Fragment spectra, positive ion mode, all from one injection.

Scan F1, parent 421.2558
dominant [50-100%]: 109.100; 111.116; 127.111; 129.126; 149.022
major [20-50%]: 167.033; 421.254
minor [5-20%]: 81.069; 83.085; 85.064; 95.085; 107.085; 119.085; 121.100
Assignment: The ion is C24H37O6+. Estimated probability 0.94. Observed at 504 s.
Assigned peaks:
- 81.069 C6H9+
- 83.085 C6H11+
- 85.064 C5H9O+
- 95.085 C7H11+
- 107.085 C8H11+
- 109.100 C8H13+
- 111.116 C8H15+
- 119.085 C9H11+
- 121.100 C9H13+
- 127.111 C8H15O+
- 129.126 C8H17O+
- 149.022 C8H5O3+
- 167.033 C8H7O4+
- 421.254 C24H37O6+ (precursor)

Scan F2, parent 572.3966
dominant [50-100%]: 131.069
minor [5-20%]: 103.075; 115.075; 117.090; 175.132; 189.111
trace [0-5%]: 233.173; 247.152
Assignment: Likely formula C27H54O11 ([M+NH4]+, ion C27H58NO11+). Likely class: Organooxygen compounds. Estimated probability 0.99. Observed at 502 s.
Assigned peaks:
- 103.075 C5H11O2+
- 115.075 C6H11O2+
- 117.090 C6H13O2+
- 131.069 C6H11O3+
- 175.132 C9H19O3+
- 189.111 C9H17O4+
Candidates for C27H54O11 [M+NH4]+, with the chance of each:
- CC(O)COC(C)COC(C)COC(C)COC(C)COC(C)COC(C)COC(C)COC(C)C(=O)O (in silico) (0.21)
- CC(O)COC(C)COC(C)COC(C)C(=O)OC(C)COC(C)COC(C)COC(C)COC(C)CO (0.06)
- CC(O)COC(C)COC(C)COC(C)COC(C)COC(C)COC(C)COC(C)COCCC(=O)O (0.04)
- not listed (0.69)

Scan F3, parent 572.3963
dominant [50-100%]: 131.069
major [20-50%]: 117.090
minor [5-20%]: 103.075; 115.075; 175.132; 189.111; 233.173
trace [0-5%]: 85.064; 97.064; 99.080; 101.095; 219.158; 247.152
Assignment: Likely formula C27H54O11 ([M+NH4]+, ion C27H58NO11+). Likely class: Organooxygen compounds. Estimated probability 0.97. Observed at 515 s.
Assigned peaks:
- 103.075 C5H11O2+
- 115.075 C6H11O2+
- 117.090 C6H13O2+
- 131.069 C6H11O3+
- 175.132 C9H19O3+
- 189.111 C9H17O4+
- 233.173 C12H25O4+
Candidates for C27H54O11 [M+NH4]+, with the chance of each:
- CC(O)COC(C)COC(C)COC(C)COC(C)COC(C)COC(C)COC(C)COC(C)C(=O)O (in silico) (0.21)
- CC(O)COC(C)COC(C)COC(C)C(=O)OC(C)COC(C)COC(C)COC(C)COC(C)CO (0.06)
- CC(O)COC(C)COC(C)COC(C)COC(C)COC(C)COC(C)COC(C)COCCC(=O)O (0.04)
- not listed (0.69)

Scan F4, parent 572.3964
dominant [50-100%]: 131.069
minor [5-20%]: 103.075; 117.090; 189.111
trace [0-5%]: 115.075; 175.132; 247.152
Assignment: Likely formula C27H54O11 ([M+NH4]+, ion C27H58NO11+). Likely class: Organooxygen compounds. Estimated probability 0.99. Observed at 496 s.
Assigned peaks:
- 103.075 C5H11O2+
- 117.090 C6H13O2+
- 131.069 C6H11O3+
- 175.132 C9H19O3+
- 189.111 C9H17O4+
Candidates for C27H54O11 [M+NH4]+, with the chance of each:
- CC(O)COC(C)COC(C)COC(C)COC(C)COC(C)COC(C)COC(C)COC(C)C(=O)O (in silico) (0.21)
- CC(O)COC(C)COC(C)COC(C)C(=O)OC(C)COC(C)COC(C)COC(C)COC(C)CO (0.06)
- CC(O)COC(C)COC(C)COC(C)COC(C)COC(C)COC(C)COC(C)COCCC(=O)O (0.04)
- not listed (0.69)

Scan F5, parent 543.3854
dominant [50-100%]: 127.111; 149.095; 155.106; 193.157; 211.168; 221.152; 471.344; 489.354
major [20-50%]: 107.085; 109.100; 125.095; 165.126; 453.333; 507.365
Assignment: Likely formula C30H54O8 ([M+H]+, ion C30H55O8+). Likely class: Prenol lipids. Estimated probability 0.93. Observed at 504 s.
Assigned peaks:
- 107.085 C8H11+
- 109.100 C8H13+
- 125.095 C8H13O+
- 127.111 C8H15O+
- 149.095 C10H13O+
- 155.106 C9H15O2+
- 165.126 C11H17O+
- 193.157 C13H21O+
- 211.168 C13H23O2+
- 221.152 C14H21O2+
- 453.333 C30H45O3+ loss of H10O5
- 471.344 C30H47O4+ loss of H8O4
- 489.354 C30H49O5+ loss of 3 H2O
- 507.365 C30H51O6+ loss of 2 H2O

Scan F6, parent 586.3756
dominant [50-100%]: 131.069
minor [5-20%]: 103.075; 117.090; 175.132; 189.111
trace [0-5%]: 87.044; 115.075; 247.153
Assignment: Likely formula C27H52O12 ([M+NH4]+, ion C27H56NO12+). Likely class: Carboxylic acids and derivatives. Estimated probability 0.96. Observed at 496 s.
Assigned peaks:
- 103.075 C5H11O2+
- 117.090 C6H13O2+
- 131.069 C6H11O3+
- 175.132 C9H19O3+
- 189.111 C9H17O4+

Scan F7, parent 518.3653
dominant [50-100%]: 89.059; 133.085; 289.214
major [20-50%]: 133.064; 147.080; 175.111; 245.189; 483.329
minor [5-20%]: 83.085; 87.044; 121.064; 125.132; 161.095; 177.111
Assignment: Likely formula C27H48O8 ([M+NH4]+, ion C27H52NO8+). Estimated probability 0.97. Observed at 515 s.
Assigned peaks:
- 83.085 C6H11+
- 87.044 C4H7O2+
- 121.064 C8H9O+
- 125.132 C9H17+
- 133.064 C9H9O+
- 147.080 C10H11O+
- 161.095 C11H13O+
- 175.111 C12H15O+
- 245.189 C17H25O+
- 483.329 C27H47O7+ loss of H2O + NH3

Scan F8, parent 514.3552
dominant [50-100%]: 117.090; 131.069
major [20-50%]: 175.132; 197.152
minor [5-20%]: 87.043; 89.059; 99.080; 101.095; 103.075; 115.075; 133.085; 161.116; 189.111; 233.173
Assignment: Likely formula C24H48O10 ([M+NH4]+, ion C24H52NO10+). Estimated probability 0.95. Observed at 478 s.
Assigned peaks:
- 87.043 C4H7O2+
- 89.059 C4H9O2+
- 99.080 C6H11O+
- 101.095 C6H13O+
- 103.075 C5H11O2+
- 115.075 C6H11O2+
- 117.090 C6H13O2+
- 131.069 C6H11O3+
- 133.085 C6H13O3+
- 161.116 C8H17O3+
- 175.132 C9H19O3+
- 189.111 C9H17O4+
- 197.152 C12H21O2+
- 233.173 C12H25O4+
Candidates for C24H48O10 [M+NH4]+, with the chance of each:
- CC(O)COC(C)COC(C)COC(C)COC(C)COC(C)COC(C)COC(C)C(=O)O (in silico) (0.12)
- CC(O)COC(C)COC(C)COC(C)C(=O)OC(C)COC(C)COC(C)COC(C)CO (0.07)
- CC(O)COC(C)COC(C)COC(C)COC(C)COC(C)COC(C)COCCC(=O)O (0.05)
- not listed (0.76)

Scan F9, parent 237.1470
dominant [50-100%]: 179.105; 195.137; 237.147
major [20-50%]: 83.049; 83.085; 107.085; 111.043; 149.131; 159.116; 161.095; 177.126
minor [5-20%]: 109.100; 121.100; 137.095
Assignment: Likely formula C14H20O3 ([M+H]+, ion C14H21O3+). Estimated probability 0.78. Observed at 480 s.
Assigned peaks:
- 83.049 C5H7O+ loss of C9H14O2
- 83.085 C6H11+ loss of C8H10O3
- 107.085 C8H11+ loss of C6H10O3
- 109.100 C8H13+ loss of C6H8O3
- 111.043 C6H7O2+ loss of C8H14O
- 121.100 C9H13+ loss of C5H8O3
- 137.095 C9H13O+ loss of C5H8O2
- 149.131 C11H17+ loss of C3H4O3
- 159.116 C12H15+ loss of C2H6O3
- 161.095 C11H13O+ loss of C3H8O2
- 177.126 C12H17O+ loss of C2H4O2
- 179.105 C11H15O2+ loss of C3H6O
- 195.137 C12H19O2+ loss of C2H2O
- 237.147 C14H21O3+ (precursor)

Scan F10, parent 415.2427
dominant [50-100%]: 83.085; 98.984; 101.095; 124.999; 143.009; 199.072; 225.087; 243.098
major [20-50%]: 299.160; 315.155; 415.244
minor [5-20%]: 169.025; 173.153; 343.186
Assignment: Level 3: C18H39O8P | [M+H]+ | C(COCCOP(=O)(OCCOCCCC)OCCOCCCC)C(C)O or isomer. Observed at 511 s.
Assigned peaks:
- 83.085 C6H11+
- 98.984 H4O4P+
- 101.095 C6H13O+
- 124.999 C2H6O4P+
- 143.009 C2H8O5P+
- 169.025 C4H10O5P+
- 199.072 C6H16O5P+
- 225.087 C8H18O5P+ loss of C10H22O3
- 243.098 C8H20O6P+ loss of C10H20O2
- 299.160 C12H28O6P+ loss of C6H12O2
- 315.155 C12H28O7P+ loss of C6H12O
- 343.186 C14H32O7P+ loss of C4H8O
- 415.244 C18H40O8P+ (precursor)

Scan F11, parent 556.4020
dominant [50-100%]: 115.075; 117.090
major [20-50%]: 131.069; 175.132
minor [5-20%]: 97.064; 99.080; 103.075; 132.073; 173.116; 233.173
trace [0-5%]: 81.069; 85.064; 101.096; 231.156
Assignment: Likely formula C27H54O10 ([M+NH4]+, ion C27H58NO10+). Estimated probability 0.94. Observed at 501 s.
Assigned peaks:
- 97.064 C6H9O+
- 99.080 C6H11O+
- 101.096 C6H13O+
- 103.075 C5H11O2+
- 115.075 C6H11O2+
- 117.090 C6H13O2+
- 131.069 C6H11O3+
- 173.116 C9H17O3+
- 175.132 C9H19O3+
- 233.173 C12H25O4+

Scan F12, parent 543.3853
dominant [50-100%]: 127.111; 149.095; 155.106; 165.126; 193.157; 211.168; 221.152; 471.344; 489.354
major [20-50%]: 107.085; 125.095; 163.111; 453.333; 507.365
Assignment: Likely formula C30H54O8 ([M+H]+, ion C30H55O8+). Likely class: Prenol lipids. Estimated probability 0.93. Observed at 498 s.
Assigned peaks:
- 107.085 C8H11+
- 125.095 C8H13O+
- 127.111 C8H15O+
- 149.095 C10H13O+
- 155.106 C9H15O2+
- 163.111 C11H15O+
- 165.126 C11H17O+
- 193.157 C13H21O+
- 211.168 C13H23O2+
- 221.152 C14H21O2+
- 453.333 C30H45O3+ loss of H10O5
- 471.344 C30H47O4+ loss of H8O4
- 489.354 C30H49O5+ loss of 3 H2O
- 507.365 C30H51O6+ loss of 2 H2O

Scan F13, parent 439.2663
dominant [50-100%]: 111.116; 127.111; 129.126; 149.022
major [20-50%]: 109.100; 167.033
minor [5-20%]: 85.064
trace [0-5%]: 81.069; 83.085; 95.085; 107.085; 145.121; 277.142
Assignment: Likely formula C24H38O7 ([M+H]+, ion C24H39O7+). Estimated probability 0.98. Observed at 498 s.
Assigned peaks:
- 83.085 C6H11+
- 85.064 C5H9O+
- 109.100 C8H13+
- 111.116 C8H15+
- 127.111 C8H15O+
- 129.126 C8H17O+
- 149.022 C8H5O3+
- 167.033 C8H7O4+

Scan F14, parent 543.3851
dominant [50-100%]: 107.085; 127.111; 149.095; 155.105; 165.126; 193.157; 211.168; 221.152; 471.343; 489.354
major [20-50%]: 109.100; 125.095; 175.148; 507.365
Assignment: Likely formula C30H54O8 ([M+H]+, ion C30H55O8+). Likely class: Prenol lipids. Estimated probability 0.93. Observed at 465 s.
Assigned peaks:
- 107.085 C8H11+
- 109.100 C8H13+
- 125.095 C8H13O+
- 127.111 C8H15O+
- 149.095 C10H13O+
- 155.105 C9H15O2+
- 165.126 C11H17O+
- 175.148 C13H19+
- 193.157 C13H21O+
- 211.168 C13H23O2+
- 221.152 C14H21O2+
- 471.343 C30H47O4+ loss of H8O4
- 489.354 C30H49O5+ loss of 3 H2O
- 507.365 C30H51O6+ loss of 2 H2O

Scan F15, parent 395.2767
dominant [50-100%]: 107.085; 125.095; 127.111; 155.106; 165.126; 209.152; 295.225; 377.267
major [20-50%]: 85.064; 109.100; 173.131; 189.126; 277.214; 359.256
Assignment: The ion is C23H39O5+. Estimated probability 0.98. Observed at 476 s.
Assigned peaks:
- 85.064 C5H9O+
- 107.085 C8H11+
- 109.100 C8H13+
- 125.095 C8H13O+
- 127.111 C8H15O+
- 155.106 C9H15O2+
- 165.126 C11H17O+
- 173.131 C13H17+
- 189.126 C13H17O+
- 209.152 C13H21O2+ loss of C10H18O3
- 277.214 C18H29O2+ loss of C5H10O3
- 295.225 C18H31O3+ loss of C5H8O2
- 359.256 C23H35O3+ loss of 2 H2O
- 377.267 C23H37O4+ loss of H2O

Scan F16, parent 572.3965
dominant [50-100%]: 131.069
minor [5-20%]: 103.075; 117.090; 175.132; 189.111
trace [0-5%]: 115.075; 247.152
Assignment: Likely formula C27H54O11 ([M+NH4]+, ion C27H58NO11+). Likely class: Organooxygen compounds. Estimated probability 0.99. Observed at 490 s.
Assigned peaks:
- 103.075 C5H11O2+
- 117.090 C6H13O2+
- 131.069 C6H11O3+
- 175.132 C9H19O3+
- 189.111 C9H17O4+
Candidates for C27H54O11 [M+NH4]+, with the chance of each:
- CC(O)COC(C)COC(C)COC(C)COC(C)COC(C)COC(C)COC(C)COC(C)C(=O)O (in silico) (0.21)
- CC(O)COC(C)COC(C)COC(C)C(=O)OC(C)COC(C)COC(C)COC(C)COC(C)CO (0.06)
- CC(O)COC(C)COC(C)COC(C)COC(C)COC(C)COC(C)COC(C)COCCC(=O)O (0.04)
- not listed (0.69)

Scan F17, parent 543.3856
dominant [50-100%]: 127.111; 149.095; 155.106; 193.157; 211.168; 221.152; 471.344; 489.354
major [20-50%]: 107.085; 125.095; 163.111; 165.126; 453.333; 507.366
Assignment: Likely formula C30H54O8 ([M+H]+, ion C30H55O8+). Likely class: Prenol lipids. Estimated probability 0.93. Observed at 516 s.
Assigned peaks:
- 107.085 C8H11+
- 125.095 C8H13O+
- 127.111 C8H15O+
- 149.095 C10H13O+
- 155.106 C9H15O2+
- 163.111 C11H15O+
- 165.126 C11H17O+
- 193.157 C13H21O+
- 211.168 C13H23O2+
- 221.152 C14H21O2+
- 453.333 C30H45O3+ loss of H10O5
- 471.344 C30H47O4+ loss of H8O4
- 489.354 C30H49O5+ loss of 3 H2O
- 507.366 C30H51O6+ loss of 2 H2O

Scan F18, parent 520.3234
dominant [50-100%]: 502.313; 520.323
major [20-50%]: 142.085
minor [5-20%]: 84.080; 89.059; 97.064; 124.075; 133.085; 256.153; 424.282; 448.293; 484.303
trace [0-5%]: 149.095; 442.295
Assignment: The ion is C29H46NO7+. Estimated probability 0.97. Observed at 489 s.
Assigned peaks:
- 84.080 C5H10N+
- 97.064 C6H9O+
- 124.075 C7H10NO+
- 142.085 C7H12NO2+
- 149.095 C10H13O+
- 256.153 C13H22NO4+
- 424.282 C27H38NO3+ loss of C2H8O4
- 484.303 C29H42NO5+ loss of 2 H2O
- 502.313 C29H44NO6+ loss of H2O
- 520.323 C29H46NO7+ (precursor)

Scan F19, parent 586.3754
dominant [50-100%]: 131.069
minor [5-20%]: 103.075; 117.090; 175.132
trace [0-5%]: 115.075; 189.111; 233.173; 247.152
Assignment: Likely formula C27H52O12 ([M+NH4]+, ion C27H56NO12+). Likely class: Carboxylic acids and derivatives. Estimated probability 0.96. Observed at 490 s.
Assigned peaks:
- 103.075 C5H11O2+
- 117.090 C6H13O2+
- 131.069 C6H11O3+
- 175.132 C9H19O3+
- 189.111 C9H17O4+

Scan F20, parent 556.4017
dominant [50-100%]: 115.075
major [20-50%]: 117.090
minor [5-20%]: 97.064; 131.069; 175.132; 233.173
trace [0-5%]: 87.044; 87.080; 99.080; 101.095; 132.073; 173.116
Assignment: Likely formula C27H54O10 ([M+NH4]+, ion C27H58NO10+). Estimated probability 0.97. Observed at 506 s.
Assigned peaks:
- 97.064 C6H9O+
- 115.075 C6H11O2+
- 117.090 C6H13O2+
- 131.069 C6H11O3+
- 173.116 C9H17O3+
- 175.132 C9H19O3+
- 233.173 C12H25O4+

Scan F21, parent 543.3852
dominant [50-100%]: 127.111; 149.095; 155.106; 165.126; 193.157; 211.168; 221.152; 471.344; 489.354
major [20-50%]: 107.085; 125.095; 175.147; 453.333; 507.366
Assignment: Likely formula C30H54O8 ([M+H]+, ion C30H55O8+). Likely class: Prenol lipids. Estimated probability 0.93. Observed at 492 s.
Assigned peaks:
- 107.085 C8H11+
- 125.095 C8H13O+
- 127.111 C8H15O+
- 149.095 C10H13O+
- 155.106 C9H15O2+
- 165.126 C11H17O+
- 175.147 C13H19+
- 193.157 C13H21O+
- 211.168 C13H23O2+
- 221.152 C14H21O2+
- 453.333 C30H45O3+ loss of H10O5
- 471.344 C30H47O4+ loss of H8O4
- 489.354 C30H49O5+ loss of 3 H2O
- 507.366 C30H51O6+ loss of 2 H2O

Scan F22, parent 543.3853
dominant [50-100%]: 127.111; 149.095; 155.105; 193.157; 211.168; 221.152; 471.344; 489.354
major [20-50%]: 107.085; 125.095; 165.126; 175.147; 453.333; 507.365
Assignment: Likely formula C30H54O8 ([M+H]+, ion C30H55O8+). Likely class: Prenol lipids. Estimated probability 0.93. Observed at 510 s.
Assigned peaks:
- 107.085 C8H11+
- 125.095 C8H13O+
- 127.111 C8H15O+
- 149.095 C10H13O+
- 155.105 C9H15O2+
- 165.126 C11H17O+
- 175.147 C13H19+
- 193.157 C13H21O+
- 211.168 C13H23O2+
- 221.152 C14H21O2+
- 453.333 C30H45O3+ loss of H10O5
- 471.344 C30H47O4+ loss of H8O4
- 489.354 C30H49O5+ loss of 3 H2O
- 507.365 C30H51O6+ loss of 2 H2O

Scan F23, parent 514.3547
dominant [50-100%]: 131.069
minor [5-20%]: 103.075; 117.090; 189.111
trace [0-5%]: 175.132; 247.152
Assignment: Likely formula C24H48O10 ([M+NH4]+, ion C24H52NO10+). Likely class: Organooxygen compounds. Estimated probability 0.98. Observed at 454 s.
Assigned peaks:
- 103.075 C5H11O2+
- 117.090 C6H13O2+
- 131.069 C6H11O3+
- 175.132 C9H19O3+
- 189.111 C9H17O4+
Candidates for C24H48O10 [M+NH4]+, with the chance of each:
- CC(O)COC(C)COC(C)COC(C)COC(C)COC(C)COC(C)COC(C)C(=O)O (in silico) (0.13)
- CC(O)COC(C)COC(C)COC(C)COC(C)COC(C)COC(C)COCCC(=O)O (0.10)
- CC(O)COC(C)COC(C)COC(C)C(=O)OC(C)COC(C)COC(C)COC(C)CO (0.04)
- not listed (0.73)

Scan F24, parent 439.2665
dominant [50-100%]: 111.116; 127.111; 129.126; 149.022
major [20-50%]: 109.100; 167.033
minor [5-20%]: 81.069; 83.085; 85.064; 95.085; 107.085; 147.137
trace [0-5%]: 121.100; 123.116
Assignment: Likely formula C24H38O7 ([M+H]+, ion C24H39O7+). Estimated probability 0.98. Observed at 504 s.
Assigned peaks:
- 81.069 C6H9+
- 83.085 C6H11+
- 85.064 C5H9O+
- 95.085 C7H11+
- 107.085 C8H11+
- 109.100 C8H13+
- 111.116 C8H15+
- 127.111 C8H15O+
- 129.126 C8H17O+
- 147.137 C8H19O2+
- 149.022 C8H5O3+
- 167.033 C8H7O4+

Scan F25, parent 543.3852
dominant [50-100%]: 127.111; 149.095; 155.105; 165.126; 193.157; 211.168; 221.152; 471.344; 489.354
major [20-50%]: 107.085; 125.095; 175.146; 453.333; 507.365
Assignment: Likely formula C30H54O8 ([M+H]+, ion C30H55O8+). Likely class: Prenol lipids. Estimated probability 0.93. Observed at 471 s.
Assigned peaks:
- 107.085 C8H11+
- 125.095 C8H13O+
- 127.111 C8H15O+
- 149.095 C10H13O+
- 155.105 C9H15O2+
- 165.126 C11H17O+
- 175.146 C13H19+
- 193.157 C13H21O+
- 211.168 C13H23O2+
- 221.152 C14H21O2+
- 453.333 C30H45O3+ loss of H10O5
- 471.344 C30H47O4+ loss of H8O4
- 489.354 C30H49O5+ loss of 3 H2O
- 507.365 C30H51O6+ loss of 2 H2O

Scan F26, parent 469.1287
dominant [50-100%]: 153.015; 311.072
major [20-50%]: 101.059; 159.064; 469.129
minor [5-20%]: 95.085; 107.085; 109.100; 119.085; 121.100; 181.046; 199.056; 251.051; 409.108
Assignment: Likely formula C19H26O12 ([M+Na]+, ion C19H26NaO12+). Likely class: Carboxylic acids and derivatives. Estimated probability 0.97. Observed at 479 s.
Assigned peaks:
- 95.085 C7H11+
- 101.059 C5H9O2+
- 107.085 C8H11+
- 109.100 C8H13+
- 119.085 C9H11+
- 121.100 C9H13+
- 153.015 C5H6NaO4+
- 159.064 C7H11O4+
- 181.046 C7H10NaO4+
- 199.056 C7H12NaO5+
- 251.051 C10H12NaO6+
- 311.072 C12H16NaO8+ loss of C7H10O4
- 409.108 C17H22NaO10+ loss of C2H4O2
- 469.129 C19H26NaO12+ (precursor)

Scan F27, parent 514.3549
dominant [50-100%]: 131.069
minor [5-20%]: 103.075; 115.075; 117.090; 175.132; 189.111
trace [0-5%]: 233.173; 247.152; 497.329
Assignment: Likely formula C24H48O10 ([M+NH4]+, ion C24H52NO10+). Likely class: Organooxygen compounds. Estimated probability 0.98. Observed at 472 s.
Assigned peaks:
- 103.075 C5H11O2+
- 115.075 C6H11O2+
- 117.090 C6H13O2+
- 131.069 C6H11O3+
- 175.132 C9H19O3+
- 189.111 C9H17O4+
Candidates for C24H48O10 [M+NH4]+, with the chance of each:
- CC(O)COC(C)COC(C)COC(C)COC(C)COC(C)COC(C)COC(C)C(=O)O (in silico) (0.13)
- CC(O)COC(C)COC(C)COC(C)COC(C)COC(C)COC(C)COCCC(=O)O (0.10)
- CC(O)COC(C)COC(C)COC(C)C(=O)OC(C)COC(C)COC(C)COC(C)CO (0.04)
- not listed (0.73)

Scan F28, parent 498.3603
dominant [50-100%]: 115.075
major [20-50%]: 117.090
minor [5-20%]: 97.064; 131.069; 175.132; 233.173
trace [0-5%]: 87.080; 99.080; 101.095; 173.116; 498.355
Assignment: Likely formula C24H48O9 ([M+NH4]+, ion C24H52NO9+). Estimated probability 0.92. Observed at 465 s.
Assigned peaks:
- 97.064 C6H9O+
- 115.075 C6H11O2+
- 117.090 C6H13O2+
- 131.069 C6H11O3+
- 173.116 C9H17O3+
- 175.132 C9H19O3+
- 233.173 C12H25O4+
- 498.355 C24H52NO9+ (precursor)

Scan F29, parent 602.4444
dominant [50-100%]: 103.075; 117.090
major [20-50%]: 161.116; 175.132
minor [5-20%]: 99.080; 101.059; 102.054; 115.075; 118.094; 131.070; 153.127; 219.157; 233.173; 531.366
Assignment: Likely formula C29H60O11 ([M+NH4]+, ion C29H64NO11+). Estimated probability 0.94. Observed at 489 s.
Assigned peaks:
- 99.080 C6H11O+
- 101.059 C5H9O2+
- 103.075 C5H11O2+
- 115.075 C6H11O2+
- 117.090 C6H13O2+
- 131.070 C6H11O3+
- 153.127 C10H17O+
- 161.116 C8H17O3+
- 175.132 C9H19O3+
- 219.157 C11H23O4+
- 233.173 C12H25O4+

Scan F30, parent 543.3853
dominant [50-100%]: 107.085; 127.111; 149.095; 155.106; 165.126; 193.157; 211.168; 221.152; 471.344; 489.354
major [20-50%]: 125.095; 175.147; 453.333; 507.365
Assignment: Likely formula C30H54O8 ([M+H]+, ion C30H55O8+). Likely class: Prenol lipids. Estimated probability 0.93. Observed at 477 s.
Assigned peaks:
- 107.085 C8H11+
- 125.095 C8H13O+
- 127.111 C8H15O+
- 149.095 C10H13O+
- 155.106 C9H15O2+
- 165.126 C11H17O+
- 175.147 C13H19+
- 193.157 C13H21O+
- 211.168 C13H23O2+
- 221.152 C14H21O2+
- 453.333 C30H45O3+ loss of H10O5
- 471.344 C30H47O4+ loss of H8O4
- 489.354 C30H49O5+ loss of 3 H2O
- 507.365 C30H51O6+ loss of 2 H2O

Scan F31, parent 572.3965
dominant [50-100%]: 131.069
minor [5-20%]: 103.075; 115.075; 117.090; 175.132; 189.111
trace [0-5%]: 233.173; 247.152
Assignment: Likely formula C27H54O11 ([M+NH4]+, ion C27H58NO11+). Likely class: Organooxygen compounds. Estimated probability 0.99. Observed at 509 s.
Assigned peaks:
- 103.075 C5H11O2+
- 115.075 C6H11O2+
- 117.090 C6H13O2+
- 131.069 C6H11O3+
- 175.132 C9H19O3+
- 189.111 C9H17O4+
Candidates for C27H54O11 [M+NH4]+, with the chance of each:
- CC(O)COC(C)COC(C)COC(C)COC(C)COC(C)COC(C)COC(C)COC(C)C(=O)O (in silico) (0.21)
- CC(O)COC(C)COC(C)COC(C)C(=O)OC(C)COC(C)COC(C)COC(C)COC(C)CO (0.06)
- CC(O)COC(C)COC(C)COC(C)COC(C)COC(C)COC(C)COC(C)COCCC(=O)O (0.04)
- not listed (0.69)

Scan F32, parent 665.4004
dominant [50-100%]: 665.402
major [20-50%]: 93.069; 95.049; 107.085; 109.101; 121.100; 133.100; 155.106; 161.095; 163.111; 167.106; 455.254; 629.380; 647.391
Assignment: Ion formula probably C40H57O8+. Estimated probability 0.79. Observed at 443 s.
Assigned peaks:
- 93.069 C7H9+
- 95.049 C6H7O+
- 107.085 C8H11+
- 109.101 C8H13+
- 121.100 C9H13+
- 133.100 C10H13+
- 155.106 C9H15O2+
- 161.095 C11H13O+
- 163.111 C11H15O+
- 167.106 C10H15O2+
- 629.380 C40H53O6+ loss of 2 H2O
- 647.391 C40H55O7+ loss of H2O
- 665.402 C40H57O8+ (precursor)

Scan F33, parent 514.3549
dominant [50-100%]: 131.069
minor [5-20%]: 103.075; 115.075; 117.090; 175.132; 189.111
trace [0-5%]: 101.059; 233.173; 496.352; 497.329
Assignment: Likely formula C24H48O10 ([M+NH4]+, ion C24H52NO10+). Likely class: Organooxygen compounds. Estimated probability 0.98. Observed at 466 s.
Assigned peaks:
- 103.075 C5H11O2+
- 115.075 C6H11O2+
- 117.090 C6H13O2+
- 131.069 C6H11O3+
- 175.132 C9H19O3+
- 189.111 C9H17O4+
Candidates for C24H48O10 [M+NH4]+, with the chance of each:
- CC(O)COC(C)COC(C)COC(C)COC(C)COC(C)COC(C)COC(C)C(=O)O (in silico) (0.13)
- CC(O)COC(C)COC(C)COC(C)COC(C)COC(C)COC(C)COCCC(=O)O (0.10)
- CC(O)COC(C)COC(C)COC(C)C(=O)OC(C)COC(C)COC(C)COC(C)CO (0.04)
- not listed (0.73)

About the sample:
Source given for the study: environmental samples
Acquired on: Q Exactive
Time: time point B
Setting: BEAST 2018 mesocosm experiment
Material: sea spray aerosol
Bloom: 2
Title: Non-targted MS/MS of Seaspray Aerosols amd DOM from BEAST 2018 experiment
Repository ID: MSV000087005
